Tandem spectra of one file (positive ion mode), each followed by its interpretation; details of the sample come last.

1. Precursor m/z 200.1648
67.0545 ... 39 [C5H7+]
69.0701 ... 20 [C5H9+]
71.0494 ... 24 [C4H7O+]
81.0700 ... 98 [C6H9+]
85.0648 ... 57 [C5H9O+]
88.9684 ... 10
90.0549 ... 9
95.0855 ... 100 [C7H11+]
105.0700 ... 18 [C8H9+ (C3H13NO2 lost)]
107.0855 ... 13 [C8H11+ (C3H11NO2 lost)]
115.9794 ... 11
119.0856 ... 13 [C9H11+ (C2H11NO2 lost)]
121.1014 ... 16 [C9H13+ (C2H9NO2 lost)]
123.1169 ... 18 [C9H15+ (C2H7NO2 lost)]
128.1436 ... 42
128.9509 ... 50
131.9745 ... 39
135.9455 ... 11
137.1328 ... 11 [C10H17+ (CH5NO2 lost)]
146.9614 ... 23
147.1169 ... 59 [C11H15+ (2 H2O + NH3 lost)]
148.1201 ... 10
158.9611 ... 18
159.9691 ... 12
165.1274 ... 40 [C11H17O+ (H2O + NH3 lost)]
172.0754 ... 12
177.9796 ... 9
183.1379 ... 19 [C11H19O2+ (NH3 lost)]
What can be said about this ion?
Composition C11H22NO2+; not identified further. RT = 206 s

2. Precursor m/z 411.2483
55.0547 ... 7 [C4H7+]
59.0496 ... 10 [C3H7O+]
83.0856 ... 7 [C6H11+]
95.0855 ... 6 [C7H11+]
110.0601 ... 9 [C6H8NO+]
121.0285 ... 7 [C7H5O2+]
126.0915 ... 16 [C7H12NO+]
138.0916 ... 28 [C8H12NO+]
140.1075 ... 12 [C8H14NO+]
148.0759 ... 22 [C9H10NO+]
154.1226 ... 6 [C9H16NO+]
164.0705 ... 33 [C9H10NO2+]
166.0863 ... 31 [C9H12NO2+]
176.0707 ... 10 [C10H10NO2+]
180.1021 ... 15 [C10H14NO2+]
182.0813 ... 16 [C9H12NO3+]
184.1334 ... 100 [C10H18NO2+]
185.1370 ... 13
194.0817 ... 24 [C10H12NO3+]
222.1123 ... 31 [C12H16NO3+]
224.1279 ... 27 [C12H18NO3+]
240.1228 ... 27 [C12H18NO4+]
268.1542 ... 77 [C14H22NO4+]
269.1573 ... 14
273.1596 ... 8
286.1647 ... 40 [C14H24NO5+]
288.1237 ... 9
301.1547 ... 9
Identity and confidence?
Best ion formula, uncertain: C21H35N2O6+. RT = 207 s

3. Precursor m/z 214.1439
55.0547 ... 12 [C4H7+]
83.0856 ... 22 [C6H11+]
88.0757 ... 4
95.0855 ... 4 [C7H11+]
97.0648 ... 10 [C6H9O+]
121.1012 ... 5 [C9H13+ (C2H7NO3 lost)]
123.0805 ... 29 [C8H11O+ (C3H9NO2 lost)]
126.0915 ... 100 [C7H12NO+ (C4H8O2 lost)]
127.0948 ... 8
214.1438 ... 49 [C11H20NO3+ (precursor)]
Which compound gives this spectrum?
Composition C11H20NO3+; not identified further. RT = 208 s

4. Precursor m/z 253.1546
83.0855 ... 2 [C6H11+]
87.0441 ... 3 [C4H7O2+]
91.8889 ... 4
93.0697 ... 3 [C7H9+]
95.0855 ... 5 [C7H11+]
99.0802 ... 2 [C6H11O+]
107.0854 ... 3 [C8H11+]
109.0648 ... 3 [C7H9O+]
109.1011 ... 4 [C8H13+]
111.0441 ... 3 [C6H7O2+]
111.0803 ... 3 [C7H11O+]
119.0854 ... 3 [C9H11+]
121.1013 ... 3 [C9H13+]
123.0805 ... 8 [C8H11O+]
126.0916 ... 11 [C7H12NO+]
135.1171 ... 3 [C10H15+]
137.0961 ... 5 [C9H13O+]
139.1117 ... 3 [C9H15O+]
179.1067 ... 3 [C11H15O2+ (C2H6N2O lost)]
181.0837 ... 2
207.1492 ... 48 [C12H19N2O+ (CH2O2 lost)]
208.1528 ... 5
214.1438 ... 3 [C11H20NO3+ (C2HN lost)]
227.0760 ... 2
227.1276 ... 3
235.1435 ... 11 [C13H19N2O2+ (H2O lost)]
236.1464 ... 2
253.1544 ... 100 [C13H21N2O3+ (precursor)]
Best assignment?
Likely formula C13H20N2O3 ([M+H]+, ion C13H21N2O3+). RT = 208 s

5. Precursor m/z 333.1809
120.0809 ... 7 [C8H10N+]
162.0912 ... 5 [C10H12NO+]
164.0703 ... 8 [C9H10NO2+]
210.1126 ... 8 [C11H16NO3+]
243.1489 ... 3
245.1283 ... 8 [C14H17N2O2+ (C4H8O2 lost)]
257.1647 ... 100 [C16H21N2O+ (C2H4O3 lost)]
258.1683 ... 19
260.1514 ... 6
286.1312 ... 4
301.1545 ... 25 [C17H21N2O3+ (CH4O lost)]
302.1613 ... 11
333.1809 ... 38 [C18H25N2O4+ (precursor)]
What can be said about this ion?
Likely formula C18H24N2O4 ([M+H]+, ion C18H25N2O4+). RT = 209 s

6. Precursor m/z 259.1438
61.0624 ... 5
91.8873 ... 5
107.0493 ... 6 [C7H7O+]
111.0805 ... 11 [C7H11O+]
113.0598 ... 12 [C6H9O2+]
121.1012 ... 4 [C9H13+]
122.0603 ... 14 [C7H8NO+]
123.0804 ... 7 [C8H11O+]
124.0760 ... 14 [C7H10NO+]
136.0757 ... 7 [C8H10NO+]
136.9293 ... 5
141.0919 ... 5 [C8H13O2+]
154.1513 ... 5
159.1168 ... 6 [C12H15+]
164.0703 ... 5 [C9H10NO2+ (C6H9N lost)]
166.7991 ... 5
170.1172 ... 8 [C9H16NO2+ (C6H3N lost)]
185.7795 ... 5
189.1025 ... 6 [C11H13N2O+ (C4H6O lost)]
214.1226 ... 13 [C14H16NO+ (CH3NO lost)]
214.1438 ... 7
216.1380 ... 7 [C14H18NO+ (HNCO lost)]
220.8330 ... 5
231.1490 ... 51 [C14H19N2O+ (CO lost)]
232.1338 ... 5 [C14H18NO2+ (HCN lost)]
232.1522 ... 12
242.1173 ... 7 [C15H16NO2+ (NH3 lost)]
259.1439 ... 100 [C15H19N2O2+ (precursor)]
Annotation?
Likely formula C15H18N2O2 ([M+H]+, ion C15H19N2O2+). RT = 210 s

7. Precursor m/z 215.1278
57.0339 ... 8 [C3H5O+]
67.0544 ... 6 [C5H7+]
69.0701 ... 7 [C5H9+]
79.0543 ... 7 [C6H7+]
80.9479 ... 33
83.0856 ... 8 [C6H11+]
90.9765 ... 8
95.0855 ... 16 [C7H11+]
97.0648 ... 54 [C6H9O+]
97.1010 ... 7 [C7H13+]
99.0439 ... 13 [C5H7O2+]
100.1120 ... 10
107.0855 ... 10 [C8H11+]
109.1012 ... 11 [C8H13+]
121.1013 ... 14 [C9H13+ (C2H6O4 lost)]
123.0805 ... 100 [C8H11O+ (C3H8O3 lost)]
124.0840 ... 9
125.0962 ... 11 [C8H13O+ (C3H6O3 lost)]
126.0917 ... 8
126.1280 ... 8
137.0963 ... 7 [C9H13O+ (C2H6O3 lost)]
153.0912 ... 6 [C9H13O2+ (C2H6O2 lost)]
168.1380 ... 19
170.1174 ... 20
172.1330 ... 6
179.1432 ... 8
181.1224 ... 10
198.1490 ... 14
Annotation?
Likely formula C11H18O4 ([M+H]+, ion C11H19O4+). RT = 212 s

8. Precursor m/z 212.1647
55.0547 ... 13 [C4H7+]
67.0546 ... 19 [C5H7+]
69.0701 ... 30 [C5H9+]
79.0543 ... 12 [C6H7+]
81.0699 ... 26 [C6H9+]
83.0856 ... 40 [C6H11+]
88.0756 ... 26 [C4H10NO+]
93.0698 ... 25 [C7H9+]
95.0855 ... 21 [C7H11+]
96.0807 ... 11 [C6H10N+]
97.0647 ... 19 [C6H9O+]
97.1012 ... 13 [C7H13+]
107.0855 ... 30 [C8H11+]
109.1012 ... 18 [C8H13+]
111.0804 ... 17 [C7H11O+]
121.1013 ... 20 [C9H13+ (C3H9NO2 lost)]
126.1278 ... 28 [C8H16N+ (C4H6O2 lost)]
135.1169 ... 13 [C10H15+ (C2H7NO2 lost)]
137.0963 ... 13 [C9H13O+ (C3H9NO lost)]
149.1325 ... 76 [C11H17+ (CH5NO2 lost)]
166.1589 ... 89 [C11H20N+ (CH2O2 lost)]
167.1431 ... 19 [C11H19O+ (CH3NO lost)]
168.1383 ... 78 [C10H18NO+ (C2H4O lost)]
172.1332 ... 29 [C9H18NO2+ (C3H4 lost)]
184.1699 ... 11 [C11H22NO+ (CO lost)]
194.1541 ... 19 [C12H20NO+ (H2O lost)]
195.1382 ... 13 [C12H19O2+ (NH3 lost)]
212.1645 ... 100 [C12H22NO2+ (precursor)]
Annotation?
Composition C12H22NO2+; not identified further. RT = 213 s

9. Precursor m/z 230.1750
67.0545 ... 5 [C5H7+]
69.0702 ... 7 [C5H9+]
81.0700 ... 7 [C6H9+]
83.0856 ... 10 [C6H11+]
93.0698 ... 5 [C7H9+]
95.0855 ... 7 [C7H11+]
97.0648 ... 6 [C6H9O+]
107.0856 ... 8 [C8H11+]
109.1012 ... 3
111.0805 ... 5 [C7H11O+]
121.1013 ... 6 [C9H13+]
137.0964 ... 4 [C9H13O+ (C3H11NO2 lost)]
149.1325 ... 23 [C11H17+ (CH7NO3 lost)]
159.1167 ... 4
166.1590 ... 29 [C11H20N+ (CH2O2 + H2O lost)]
167.1429 ... 8 [C11H19O+ (CH5NO2 lost)]
167.1624 ... 3
177.1275 ... 5 [C12H17O+ (2 H2O + NH3 lost)]
184.1701 ... 6 [C11H22NO+ (CH2O2 lost)]
194.1543 ... 12 [C12H20NO+ (2 H2O lost)]
195.1383 ... 12 [C12H19O2+ (H2O + NH3 lost)]
212.1646 ... 100 [C12H22NO2+ (H2O lost)]
213.1682 ... 14
Which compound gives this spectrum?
Likely formula C12H23NO3 ([M+H]+, ion C12H24NO3+). Likely class: Fatty Acyls. RT = 213 s.
Ranked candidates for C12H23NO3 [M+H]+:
12-amino-12-oxododecanoic acid, NC(=O)CCCCCCCCCCC(=O)O (in silico) (21%)
something else (79%)

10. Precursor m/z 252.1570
55.0547 ... 5 [C4H7+]
62.0391 ... 5
71.0492 ... 7 [C4H7O+]
80.9937 ... 6
83.0492 ... 7 [C5H7O+]
105.0700 ... 6 [C8H9+]
109.1016 ... 5 [C8H13+]
123.0804 ... 8 [C8H11O+]
133.1010 ... 8 [C10H13+]
162.0910 ... 7
165.0891 ... 6 [C8H14NaO2+ (C4H9NO lost)]
235.1691 ... 6
252.1570 ... 100 [C12H23NNaO3+ (precursor)]
Which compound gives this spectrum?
Likely formula C12H23NO3 ([M+Na]+, ion C12H23NNaO3+). Likely class: Fatty Acyls. This ion alone may not settle the call. RT = 213 s

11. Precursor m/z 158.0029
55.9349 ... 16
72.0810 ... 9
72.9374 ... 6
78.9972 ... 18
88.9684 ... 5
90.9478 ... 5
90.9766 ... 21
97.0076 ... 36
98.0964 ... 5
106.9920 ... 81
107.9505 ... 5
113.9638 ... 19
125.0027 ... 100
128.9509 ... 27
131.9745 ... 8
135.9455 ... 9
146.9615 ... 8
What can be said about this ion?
Unassigned. RT = 214 s

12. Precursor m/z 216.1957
55.0547 ... 20 [C4H7+]
57.0703 ... 16 [C4H9+]
67.0545 ... 7 [C5H7+]
69.0701 ... 26 [C5H9+]
71.0494 ... 6 [C4H7O+]
71.0858 ... 8 [C5H11+]
80.9480 ... 23
81.0700 ... 37 [C6H9+]
83.0856 ... 48 [C6H11+]
93.0699 ... 11 [C7H9+]
95.0854 ... 22 [C7H11+]
97.0647 ... 18 [C6H9O+]
97.1012 ... 35 [C7H13+]
100.0755 ... 7 [C5H10NO+]
107.0855 ... 32 [C8H11+]
109.1013 ... 12 [C8H13+]
111.0805 ... 19 [C7H11O+]
121.1013 ... 24 [C9H13+ (C3H13NO2 lost)]
125.0963 ... 13
135.1170 ... 12 [C10H15+ (C2H11NO2 lost)]
139.1120 ... 7 [C9H15O+ (C3H11NO lost)]
163.1480 ... 100 [C12H19+ (2 H2O + NH3 lost)]
164.1514 ... 12
176.9721 ... 6
181.1588 ... 46 [C12H21O+ (H2O + NH3 lost)]
182.1622 ... 8
198.1857 ... 24 [C12H24NO+ (H2O lost)]
216.1958 ... 11 [C12H26NO2+ (precursor)]
Annotation?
Composition C12H26NO2+; not identified further. Likely class: Fatty Acyls. RT = 216 s

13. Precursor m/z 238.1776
67.0545 ... 5 [C5H7+]
81.0700 ... 7 [C6H9+]
83.0493 ... 3 [C5H7O+]
89.0597 ... 11
90.9766 ... 4
91.8872 ... 4
91.8897 ... 4
93.0699 ... 4 [C7H9+]
95.0854 ... 4 [C7H11+]
97.0648 ... 4 [C6H9O+]
101.0597 ... 4 [C5H9O2+]
105.0698 ... 4 [C8H9+]
109.1011 ... 4 [C8H13+]
111.0439 ... 3
119.0494 ... 6
119.0855 ... 5 [C9H11+]
121.1013 ... 8 [C9H13+]
123.0805 ... 23 [C8H11O+]
133.0864 ... 3
138.0496 ... 3
146.0601 ... 7
147.0679 ... 5
161.0956 ... 3
161.1322 ... 4 [C12H17+ (H8NNaO2 lost)]
163.1116 ... 3
167.1545 ... 4
216.9503 ... 5
238.1774 ... 100 [C12H25NNaO2+ (precursor)]
What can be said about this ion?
Composition C12H25NNaO2+; not identified further. This ion alone may not settle the call. RT = 216 s

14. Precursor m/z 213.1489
67.0546 ... 16 [C5H7+]
69.0702 ... 25 [C5H9+]
81.0699 ... 32 [C6H9+]
83.0218 ... 12
83.0856 ... 42 [C6H11+]
85.0649 ... 18 [C5H9O+]
88.0757 ... 53
93.0698 ... 20 [C7H9+]
95.0854 ... 80 [C7H11+]
97.0648 ... 71 [C6H9O+]
99.0440 ... 21 [C5H7O2+]
100.1120 ... 26
107.0856 ... 38 [C8H11+]
109.1013 ... 61 [C8H13+]
111.0805 ... 22 [C7H11O+]
119.0857 ... 34 [C9H11+ (C3H10O3 lost)]
121.1014 ... 100 [C9H13+ (C3H8O3 lost)]
123.0805 ... 79 [C8H11O+ (C4H10O2 lost)]
126.1279 ... 27
133.1012 ... 13 [C10H13+ (C2H8O3 lost)]
135.1171 ... 26 [C10H15+ (C2H6O3 lost)]
137.0963 ... 95 [C9H13O+ (C3H8O2 lost)]
149.1326 ... 51 [C11H17+ (CH2O2 + H2O lost)]
151.1484 ... 21 [C11H19+ (CH2O3 lost)]
161.1325 ... 24
168.1383 ... 41
177.1274 ... 36 [C12H17O+ (2 H2O lost)]
195.1382 ... 60 [C12H19O2+ (H2O lost)]
Which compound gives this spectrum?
Likely formula C12H20O3 ([M+H]+, ion C12H21O3+). RT = 217 s

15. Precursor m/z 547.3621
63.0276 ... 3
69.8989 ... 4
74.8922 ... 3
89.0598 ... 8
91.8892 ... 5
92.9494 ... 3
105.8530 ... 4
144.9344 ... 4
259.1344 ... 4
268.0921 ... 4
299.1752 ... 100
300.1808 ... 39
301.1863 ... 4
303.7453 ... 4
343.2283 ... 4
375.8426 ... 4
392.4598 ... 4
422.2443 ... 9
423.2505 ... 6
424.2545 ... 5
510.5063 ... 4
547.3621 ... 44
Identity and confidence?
No annotation. RT = 217 s

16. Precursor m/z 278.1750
80.9479 ... 6
86.0964 ... 100 [C5H12N+]
87.0998 ... 5
112.0757 ... 7 [C6H10NO+]
149.0598 ... 5 [C9H9O2+]
157.0495 ... 9
158.0527 ... 5
168.1383 ... 7 [C10H18NO+]
193.0862 ... 3
278.1749 ... 72 [C16H24NO3+ (precursor)]
Annotation?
Composition C16H24NO3+; not identified further. Likely class: Piperidines. RT = 219 s

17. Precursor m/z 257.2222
57.0703 ... 3
69.0338 ... 4 [C4H5O+]
69.0701 ... 3
81.0700 ... 6 [C6H9+]
83.0857 ... 4 [C6H11+]
95.0856 ... 9 [C7H11+]
107.0856 ... 5 [C8H11+]
109.1013 ... 3
111.0805 ... 4
121.1013 ... 10 [C9H13+]
135.1170 ... 6 [C10H15+]
138.1280 ... 4
177.1639 ... 7 [C13H21+ (CH8N2O2 lost)]
194.1907 ... 17 [C13H24N+ (CH5NO2 lost)]
212.2012 ... 6 [C13H26NO+ (CH3NO lost)]
214.1804 ... 3
222.1854 ... 7 [C14H24NO+ (H2O + NH3 lost)]
240.1956 ... 100 [C14H26NO2+ (NH3 lost)]
241.1992 ... 19
257.2227 ... 8 [C14H29N2O2+ (precursor)]
What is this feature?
Likely formula C14H28N2O2 ([M+H]+, ion C14H29N2O2+). Likely class: Fatty Acyls. RT = 219 s.
Ranked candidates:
tetradecanediamide, NC(=O)CCCCCCCCCCCCC(N)=O as [M+H]+ (44%)
13-cyanotridecanoic acid, N#CCCCCCCCCCCCCC(=O)O as [M+NH4]+ (7%)
something else (49%)

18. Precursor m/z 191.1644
57.0703 ... 21 [C4H9+]
59.0496 ... 100 [C3H7O+]
60.0529 ... 3
86.9928 ... 3
100.0243 ... 6
105.9631 ... 5
107.9599 ... 3
110.0089 ... 10
119.0494 ... 6
128.0194 ... 52
133.0650 ... 5
146.0299 ... 7
167.9770 ... 5
175.1118 ... 4
Annotation?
Likely formula C10H22O3 ([M+H]+, ion C10H23O3+). Likely class: Organooxygen compounds. RT = 220 s.
Ranked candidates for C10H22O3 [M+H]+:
1-(1-butoxypropan-2-yloxy)propan-2-ol, CCCCOCC(C)OCC(C)O (27%)
2-(2-butoxypropoxy)propan-1-ol, CCCCOC(C)COC(C)CO (5%)
3-(3-butoxypropoxy)propan-1-ol, CCCCOCCCOCCCO (in silico) (3%)
1-(2-butoxypropoxy)propan-2-ol, CCCCOC(C)COCC(C)O (3%)
something else (62%)

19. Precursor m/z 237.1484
81.0700 ... 6 [C6H9+]
86.0964 ... 13
87.0441 ... 7 [C4H7O2+]
89.0595 ... 9
90.9765 ... 11
93.0698 ... 6 [C7H9+]
95.0854 ... 15 [C7H11+]
101.0598 ... 7 [C5H9O2+]
105.0698 ... 8 [C8H9+]
107.0855 ... 9 [C8H11+]
109.1012 ... 18 [C8H13+]
111.0803 ... 8 [C7H11O+]
113.0596 ... 9 [C6H9O2+]
119.0858 ... 9 [C9H11+]
121.1012 ... 16 [C9H13+]
123.0806 ... 39 [C8H11O+]
126.1278 ... 12
133.1013 ... 6 [C10H13+]
135.1171 ... 13 [C10H15+]
137.0965 ... 38 [C9H13O+]
159.1167 ... 41 [C12H15+ (C2H6O3 lost)]
159.1355 ... 6
160.1202 ... 7
172.9776 ... 12
177.1274 ... 22 [C12H17O+ (C2H4O2 lost)]
179.1068 ... 100 [C11H15O2+ (C3H6O lost)]
219.1374 ... 9 [C14H19O2+ (H2O lost)]
237.1466 ... 25 [C14H21O3+ (precursor)]
What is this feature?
The ion is best explained as C14H21O3+. RT = 220 s

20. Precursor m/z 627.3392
57.9344 ... 4
86.8887 ... 4
88.0507 ... 4
89.0597 ... 10
90.9263 ... 4
107.9412 ... 4
108.0808 ... 15 [C7H10N+]
116.0300 ... 4
126.0916 ... 5 [C7H12NO+]
133.0858 ... 4
148.0761 ... 6 [C9H10NO+]
150.0913 ... 39 [C9H12NO+]
154.0860 ... 6 [C8H12NO2+]
166.0862 ... 20 [C9H12NO2+]
168.1021 ... 36 [C9H14NO2+]
169.1047 ... 5
180.1017 ... 6 [C10H14NO2+]
184.0973 ... 7 [C9H14NO3+]
231.1493 ... 11 [C14H19N2O+]
255.7707 ... 5
273.1592 ... 13 [C16H21N2O2+]
275.1753 ... 13 [C16H23N2O2+]
291.1700 ... 100 [C16H23N2O3+]
292.1732 ... 17
293.1859 ... 18 [C16H25N2O3+]
620.3661 ... 5
624.6288 ... 5
What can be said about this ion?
Likely formula C33H46N4O8 ([M+H]+, ion C33H47N4O8+). Likely class: Tetrapyrroles and derivatives. RT = 220 s

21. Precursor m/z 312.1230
107.0492 ... 100 [C7H7O+]
108.0525 ... 8
118.0652 ... 6 [C8H8N+]
130.0653 ... 8 [C9H8N+]
146.0600 ... 6 [C9H8NO+]
154.1226 ... 8
160.0756 ... 24 [C10H10NO+]
188.0708 ... 21 [C11H10NO2+]
206.0813 ... 60 [C11H12NO3+]
207.0846 ... 8
312.1227 ... 4 [C18H18NO4+ (precursor)]
Which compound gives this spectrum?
Likely formula C18H17NO4 ([M+H]+, ion C18H18NO4+). Likely class: Indoles and derivatives. RT = 221 s

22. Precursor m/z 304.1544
81.0700 ... 4 [C6H9+]
85.0649 ... 4 [C5H9O+]
90.9766 ... 28
95.0854 ... 6 [C7H11+]
107.0492 ... 4
111.0806 ... 4
113.0598 ... 5 [C6H9O2+]
123.0804 ... 4
137.0964 ... 4
138.0915 ... 4
166.0864 ... 8 [C9H12NO2+]
174.0915 ... 9 [C11H12NO+]
175.0756 ... 33 [C11H11O2+]
176.0791 ... 5
179.0338 ... 7 [C9H7O4+]
180.1019 ... 75 [C10H14NO2+]
240.1381 ... 6 [C16H18NO+ (CH2O2 + H2O lost)]
245.1648 ... 4
251.1066 ... 29 [C17H15O2+ (2 H2O + NH3 lost)]
252.1095 ... 9
269.1170 ... 100 [C17H17O3+ (H2O + NH3 lost)]
270.1205 ... 20
304.1548 ... 5 [C17H22NO4+ (precursor)]
Identity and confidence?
Composition C17H22NO4+; not identified further. RT = 222 s

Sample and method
Organism or sample type: Homo sapiens
Instrument: Q Exactive
Clinical group: schizophrenia
Material: stool
Method: positive mode, Q Exactive
Study: Schizophrenia and aging study
